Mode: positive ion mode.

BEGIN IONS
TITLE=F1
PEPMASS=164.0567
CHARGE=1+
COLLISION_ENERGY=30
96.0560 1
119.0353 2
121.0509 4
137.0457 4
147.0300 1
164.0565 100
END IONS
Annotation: Pterin, C6H5N5O, [M+H]+, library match (level 2). SMILES n1ccnc2c(O)nc(=N)[nH]c12. Class: Pteridines and derivatives. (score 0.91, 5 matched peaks).

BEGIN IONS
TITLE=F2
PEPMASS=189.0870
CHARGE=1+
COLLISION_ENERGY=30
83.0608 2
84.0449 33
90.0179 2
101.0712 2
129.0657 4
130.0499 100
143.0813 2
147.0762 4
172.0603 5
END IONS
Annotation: Neutral formula C7H12N2O4 ([M+H]+); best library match Aceglutamide, SMILES C(CCC(N)=O)(NC(C)=O)C(=O)O. (Organic acids and derivatives / Carboxylic acids and derivatives).

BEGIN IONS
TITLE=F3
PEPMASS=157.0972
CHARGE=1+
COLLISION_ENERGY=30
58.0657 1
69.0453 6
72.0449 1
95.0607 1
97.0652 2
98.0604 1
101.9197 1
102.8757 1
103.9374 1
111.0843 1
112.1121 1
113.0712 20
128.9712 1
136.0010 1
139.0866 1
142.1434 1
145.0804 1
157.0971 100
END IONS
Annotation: Composition C7H13N2O2+; not identified further.

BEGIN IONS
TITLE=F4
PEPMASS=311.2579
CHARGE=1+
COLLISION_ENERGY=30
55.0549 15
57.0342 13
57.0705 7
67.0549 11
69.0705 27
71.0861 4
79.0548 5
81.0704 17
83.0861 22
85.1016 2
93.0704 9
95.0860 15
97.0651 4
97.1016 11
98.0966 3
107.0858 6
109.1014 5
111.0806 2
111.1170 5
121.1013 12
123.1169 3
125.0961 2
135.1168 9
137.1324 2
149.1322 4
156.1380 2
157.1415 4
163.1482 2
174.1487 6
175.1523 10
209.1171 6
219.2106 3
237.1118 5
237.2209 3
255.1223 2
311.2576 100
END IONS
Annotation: Composition C19H35O3+; not identified further. Likely class: Glycerolipids.

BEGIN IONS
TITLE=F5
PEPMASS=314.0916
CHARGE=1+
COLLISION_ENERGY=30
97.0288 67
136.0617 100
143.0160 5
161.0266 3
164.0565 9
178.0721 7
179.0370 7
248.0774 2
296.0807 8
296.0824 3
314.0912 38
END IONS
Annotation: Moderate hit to 5'-Deoxy-5'-(methylsulfinyl)adenosine, CS(=O)CC1OC(n2cnc3c(N)ncnc32)C(O)C1O; C11H15N5O4S as [M+H]+. The formula is firmer than the structure. Belongs to Nucleosides, nucleotides, and analogues / 5'-deoxyribonucleosides. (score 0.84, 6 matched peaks).

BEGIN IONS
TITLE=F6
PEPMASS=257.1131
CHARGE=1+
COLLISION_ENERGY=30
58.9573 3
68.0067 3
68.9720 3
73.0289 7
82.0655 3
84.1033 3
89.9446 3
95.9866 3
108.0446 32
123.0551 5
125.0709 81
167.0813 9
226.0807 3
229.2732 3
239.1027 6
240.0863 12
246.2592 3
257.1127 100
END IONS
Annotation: Ion C11H17N2O5+, likely [M+H]+ of C11H16N2O5; structure open.
Ranked candidates for C11H16N2O5 [M+H]+: 0.47 1-(beta-Ribofuranosyl)-1,4-dihydronicotinamide, NC(=O)C1=CN(C2OC(CO)C(O)C2O)C=CC1; 0.03 O=C(NC1OC(CO)C(O)C1O)C1C=CC=NC1; 0.50 other

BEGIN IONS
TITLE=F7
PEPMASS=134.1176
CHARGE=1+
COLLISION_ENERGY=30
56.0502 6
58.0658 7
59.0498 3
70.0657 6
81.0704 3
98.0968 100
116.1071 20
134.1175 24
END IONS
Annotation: Neutral formula C6H15NO2 ([M+H]+); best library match Diisopropanolamine, SMILES CC(O)CNCC(C)O. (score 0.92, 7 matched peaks).

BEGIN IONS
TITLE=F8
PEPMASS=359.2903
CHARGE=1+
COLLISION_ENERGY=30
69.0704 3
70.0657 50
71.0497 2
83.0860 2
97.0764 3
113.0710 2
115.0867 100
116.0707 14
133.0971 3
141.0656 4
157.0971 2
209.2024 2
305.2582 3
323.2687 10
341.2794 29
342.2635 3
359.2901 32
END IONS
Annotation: Composition C19H39N2O4+; not identified further. Likely class: Carboxylic acids and derivatives.

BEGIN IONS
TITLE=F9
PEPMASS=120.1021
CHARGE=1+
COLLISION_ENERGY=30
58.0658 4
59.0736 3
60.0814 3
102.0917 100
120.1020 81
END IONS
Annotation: Composition C5H14NO2+; not identified further. Likely class: Organonitrogen compounds.
Ranked candidates for C5H13NO2 [M+H]+: 0.47 1-hydroxy-2-(trimethylazaniumyl)ethanolate, C[N+](C)(C)CC([O-])O; 0.53 other

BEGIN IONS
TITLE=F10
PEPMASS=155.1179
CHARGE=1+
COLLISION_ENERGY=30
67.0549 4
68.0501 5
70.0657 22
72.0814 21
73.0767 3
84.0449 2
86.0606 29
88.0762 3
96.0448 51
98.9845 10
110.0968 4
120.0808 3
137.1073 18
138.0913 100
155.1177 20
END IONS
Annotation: Composition C8H15N2O+; not identified further.

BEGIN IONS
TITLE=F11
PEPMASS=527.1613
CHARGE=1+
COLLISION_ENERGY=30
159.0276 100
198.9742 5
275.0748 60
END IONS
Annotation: Composition C20H24N8NaO8+; not identified further. Another ion of the same compound would help confirm this.

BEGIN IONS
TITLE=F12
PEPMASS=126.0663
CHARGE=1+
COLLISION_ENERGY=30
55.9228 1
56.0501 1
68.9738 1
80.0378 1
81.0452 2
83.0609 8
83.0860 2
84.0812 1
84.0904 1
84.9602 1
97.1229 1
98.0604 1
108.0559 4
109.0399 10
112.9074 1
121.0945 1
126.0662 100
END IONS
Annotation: Ion C5H8N3O+, likely [M+H]+ of C5H7N3O; structure open. Likely class: Diazines.
Ranked candidates for C5H7N3O [M+H]+: 0.50 5-methylcytosine, Cc1cnc(=O)[nH]c1N; 0.04 1-Methylcytosine, Cn1ccc(N)nc1=O; 0.46 other

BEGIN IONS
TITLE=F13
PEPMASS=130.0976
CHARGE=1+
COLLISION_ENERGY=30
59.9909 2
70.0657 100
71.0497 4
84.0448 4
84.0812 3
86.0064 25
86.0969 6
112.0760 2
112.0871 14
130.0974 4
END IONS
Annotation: Ion C5H12N3O+, likely [M+H]+ of C5H11N3O; structure open.
Ranked candidates for C5H11N3O [M+H]+: 0.30 4-guanidinobutanal, N=C(N)NCCCC=O; 0.15 2-hydroxypyrrolidine-1-carboximidamide, N=C(N)N1CCCC1O; 0.55 other

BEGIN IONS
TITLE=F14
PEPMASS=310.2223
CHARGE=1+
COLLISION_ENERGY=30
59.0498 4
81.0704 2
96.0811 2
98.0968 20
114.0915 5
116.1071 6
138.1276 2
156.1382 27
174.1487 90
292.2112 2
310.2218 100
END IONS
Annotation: Ion C14H32NO6+, likely [M+H]+ of C14H31NO6; structure open.

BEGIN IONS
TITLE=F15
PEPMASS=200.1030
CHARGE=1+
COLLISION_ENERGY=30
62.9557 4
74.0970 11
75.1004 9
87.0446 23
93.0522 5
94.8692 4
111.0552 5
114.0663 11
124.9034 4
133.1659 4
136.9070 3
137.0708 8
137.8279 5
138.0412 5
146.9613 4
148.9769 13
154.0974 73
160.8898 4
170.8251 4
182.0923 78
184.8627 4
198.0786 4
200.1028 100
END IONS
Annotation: Ion C8H14N3O3+, likely [M+H]+ of C8H13N3O3; structure open. Likely class: Carboxylic acids and derivatives.
Ranked candidates for C8H13N3O3 [M+H]+: 0.19 4-(2-imino-3-methyl-5-oxoimidazolidin-1-yl)butanoic acid, CN1CC(=O)N(CCCC(=O)O)C1=N; 0.03 CN1CC(=O)NC1=NCCCC(=O)O (in silico); 0.78 other

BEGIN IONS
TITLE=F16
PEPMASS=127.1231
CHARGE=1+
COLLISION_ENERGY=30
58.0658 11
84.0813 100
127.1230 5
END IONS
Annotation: Composition C7H15N2+; not identified further.

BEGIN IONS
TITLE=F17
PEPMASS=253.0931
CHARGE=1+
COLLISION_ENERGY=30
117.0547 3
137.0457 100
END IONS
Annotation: Ion C10H13N4O4+, likely [M+H]+ of C10H12N4O4; structure open.
Ranked candidates for C10H12N4O4 [M+H]+: 0.21 Deoxyinosine, O=c1[nH]cnc2c1ncn2C1CC(O)C(CO)O1; 0.05 O=c1[nH]cnc2c1ncn2C1OC(CO)CC1O; 0.74 other

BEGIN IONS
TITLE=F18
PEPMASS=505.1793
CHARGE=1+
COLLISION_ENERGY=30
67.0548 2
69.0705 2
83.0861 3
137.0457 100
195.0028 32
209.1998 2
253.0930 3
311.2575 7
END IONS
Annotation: Composition C20H25N8O8+; not identified further. Likely class: Purine nucleosides.
Ranked candidates for C10H12N4O4 [2M+H]+: 0.30 Deoxyinosine, O=c1[nH]cnc2c1ncn2C1CC(O)C(CO)O1; 0.70 other
